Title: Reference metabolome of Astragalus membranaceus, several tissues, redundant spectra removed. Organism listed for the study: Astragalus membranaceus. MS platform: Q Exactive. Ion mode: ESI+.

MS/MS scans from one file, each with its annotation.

{"spectrum": "F1", "precMz": 414.3211, "z": "1+", "collisionEnergy": 27.5, "peak_list": {"57.0709": [2371, "C4H9+"], "71.0864": [3921, "C5H11+"], "85.1019": [2581, "C6H13+"], "89.0604": 4189, "93.0703": [1340, "C7H9+"], "121.0651": [7690, "C8H9O+"], "133.0862": 1240, "147.0806": [580, "C10H11O+"], "165.0913": [1710, "C10H13O2+"], "271.1539": [10000, "C14H23O5+"], "397.2950": [4390, "C23H41O5+ (loss of NH3)"]}}
-> Ion formula C23H44NO5+; adduct and structure open. (p = 1.00)

{"spectrum": "F2", "precMz": 415.1233, "z": "1+", "collisionEnergy": 27.5, "peak_list": {"70.0660": 630, "86.0971": 460, "119.0495": [810, "C8H7O+"], "147.0441": [10000, "C9H7O2+"], "239.0914": 350, "323.0760": [400, "C15H15O8+ (loss of C3H8O3)"]}}
-> Likely formula C18H22O11 ([M+H]+, ion C18H23O11+). (p = 0.98).
Possible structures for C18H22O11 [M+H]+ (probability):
- O=C(C=Cc1ccc(OC2OC(C(=O)O)C(O)C(O)C2O)cc1)OCC(O)CO (in silico) 13%
- not listed 87%

{"spectrum": "F3", "precMz": 415.1236, "z": "1+", "collisionEnergy": 27.5, "peak_list": {"69.0344": [480, "C4H5O+"], "70.0659": 330, "81.0342": [600, "C5H5O+"], "85.0291": [1600, "C4H5O2+"], "86.0971": 760, "87.0083": [450, "C3H3O3+"], "97.0291": [470, "C5H5O2+"], "99.0447": [400, "C5H7O2+"], "105.0189": 380, "109.0288": [760, "C6H5O2+"], "125.0600": [770, "C7H9O2+"], "127.0392": [1260, "C6H7O3+"], "145.0498": [670, "C6H9O4+"], "149.0599": [1620, "C9H9O2+"], "159.0291": [550, "C6H7O5+"], "167.0704": [10000, "C9H11O3+"], "231.0511": [420, "C9H11O7+"]}}
-> Likely formula C18H22O11 ([M+H]+, ion C18H23O11+). Likely class: Organooxygen compounds. (p = 0.99)

{"spectrum": "F4", "precMz": 415.1747, "z": "1+", "collisionEnergy": 27.5, "peak_list": {"86.0970": 630, "137.0597": [4939, "C8H9O2+"], "159.0807": [570, "C11H11O+"], "161.0596": [670, "C10H9O2+"], "187.0756": [650, "C12H11O2+"], "189.0903": 670, "197.0961": [850, "C14H13O+"], "198.0674": 700, "199.0752": [630, "C13H11O2+"], "213.0904": [2600, "C14H13O2+"], "215.1073": [590, "C14H15O2+"], "225.0907": [760, "C15H13O2+"], "243.1012": [2230, "C15H15O3+"], "255.1011": [650, "C16H15O3+"], "273.1119": [4480, "C16H17O4+"], "321.1123": [880, "C20H17O4+ (loss of C3H10O3)"], "379.1526": 540, "397.1643": [10000, "C23H25O6+ (loss of H2O)"]}}
-> Likely formula C23H26O7 ([M+H]+, ion C23H27O7+). (p = 0.92)

{"spectrum": "F5", "precMz": 415.2009, "z": "1+", "collisionEnergy": 27.5, "peak_list": {"119.0858": [5952, "C9H11+"], "387.1701": [10000, "C24H23N2O3+ (loss of C2H4)"], "415.2015": [9912, "C26H27N2O3+ (precursor)"]}}
-> Ion formula C26H27N2O3+; adduct and structure open. (p = 0.98)

{"spectrum": "F6", "precMz": 415.2015, "z": "1+", "collisionEnergy": 27.5, "peak_list": {"119.0859": [110, "C9H11+"], "341.1643": [50, "C23H21N2O+ (loss of C3H6O2)"], "386.1631": [420, "C24H22N2O3+•"], "415.2015": [10000, "C26H27N2O3+ (precursor)"]}}
-> Ion formula C26H27N2O3+; adduct and structure open. (p = 0.96)

{"spectrum": "F7", "precMz": 415.2548, "z": "1+", "collisionEnergy": 27.5, "peak_list": {"55.0552": [520, "C4H7+"], "70.0660": [950, "C4H8N+"], "72.0816": [10000, "C4H10N+"], "86.0971": [4390, "C5H12N+"], "116.0709": [4919, "C5H10NO2+"], "159.1125": [610, "C7H15N2O2+"], "173.1287": [870, "C8H17N2O2+"], "183.1131": [1600, "C9H15N2O2+"], "201.1235": [790, "C9H17N2O3+"], "215.1392": [1060, "C10H19N2O3+"], "282.1810": [3511, "C14H24N3O3+"], "300.1918": [1340, "C14H26N3O4+"], "415.2569": [1120, "C19H35N4O6+ (precursor)"]}}
-> Likely formula C19H34N4O6 ([M+H]+, ion C19H35N4O6+). Likely class: Polypeptides. (p = 1.00).
Possible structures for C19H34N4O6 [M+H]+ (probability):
- CCC(C)C(N)C(=O)NC(CO)C(=O)NC(C(=O)N1CCCC1C(=O)O)C(C)C (in silico) 16%
- not listed 84%

{"spectrum": "F8", "precMz": 415.2662, "z": "1+", "collisionEnergy": 27.5, "peak_list": {"70.0660": [1140, "C4H8N+"], "72.0815": 320, "86.0607": [400, "C4H8NO+"], "86.0971": [10000, "C5H12N+"], "112.0871": [440, "C5H10N3+"], "115.0870": [400, "C5H11N2O+"], "130.0865": [1670, "C6H12NO2+"], "156.1133": [1429, "C7H14N3O+"], "172.1080": [2520, "C7H14N3O2+"], "285.1922": [610, "C13H25N4O3+"], "415.2660": [9102, "C18H35N6O5+ (precursor)"]}}
-> Likely formula C18H34N6O5 ([M+H]+, ion C18H35N6O5+). Likely class: Polypeptides. (p = 0.96)

{"spectrum": "F9", "precMz": 417.1027, "z": "1+", "collisionEnergy": 27.5, "peak_list": {"81.0343": [1331, "C5H5O+"], "85.0291": [3701, "C4H5O2+"], "86.0971": 960, "87.0083": [1331, "C3H3O3+"], "97.0290": [1470, "C5H5O2+"], "105.0189": [910, "C3H5O4+"], "109.0289": [1720, "C6H5O2+"], "127.0392": [2520, "C6H7O3+"], "145.0498": [1370, "C6H9O4+"], "151.0391": [1500, "C8H7O3+"], "159.0289": [1130, "C6H7O5+"], "169.0496": [10000, "C8H9O4+"], "193.0497": [3149, "C10H9O4+"], "207.0651": [850, "C11H11O4+"], "211.0601": [2710, "C10H11O5+"], "235.0599": [1840, "C12H11O5+"], "259.0601": [1470, "C14H11O5+"], "277.0707": [1429, "C14H13O6+"]}}
-> Ion formula C17H21O12+; adduct and structure open. (p = 1.00)

{"spectrum": "F10", "precMz": 418.1702, "z": "1+", "collisionEnergy": 27.5, "peak_list": {"55.0552": [8960, "C4H7+"], "72.0816": 580, "73.0656": [2510, "C4H9O+"], "85.0289": [490, "C4H5O2+"], "86.0969": 690, "91.0760": [6641, "C4H11O2+"], "128.0709": 730, "149.0234": [10000, "C8H5O3+"], "167.0701": [610, "C9H11O3+"], "168.0734": 550, "221.0806": [3101, "C12H13O4+"], "239.0912": [2681, "C12H15O5+"], "418.1729": [1689, "C18H28NO10+ (precursor)"]}}
-> Likely formula C18H24O10 ([M+NH4]+, ion C18H28NO10+). (p = 0.99)

{"spectrum": "F11", "precMz": 418.1706, "z": "1+", "collisionEnergy": 27.5, "peak_list": {"149.0234": [10000, "C8H5O3+"], "175.0754": 350, "203.0700": 340, "221.0808": [3330, "C12H13O4+"], "239.0910": [470, "C12H15O5+"]}}
-> Likely formula C18H24O10 ([M+NH4]+, ion C18H28NO10+). (p = 0.98)

{"spectrum": "F12", "precMz": 418.2069, "z": "1+", "collisionEnergy": 27.5, "peak_list": {"120.0810": 10000, "131.0492": 380, "166.0863": [5059, "C9H12NO2+"]}}
-> The ion is best explained as C19H32NO9+.
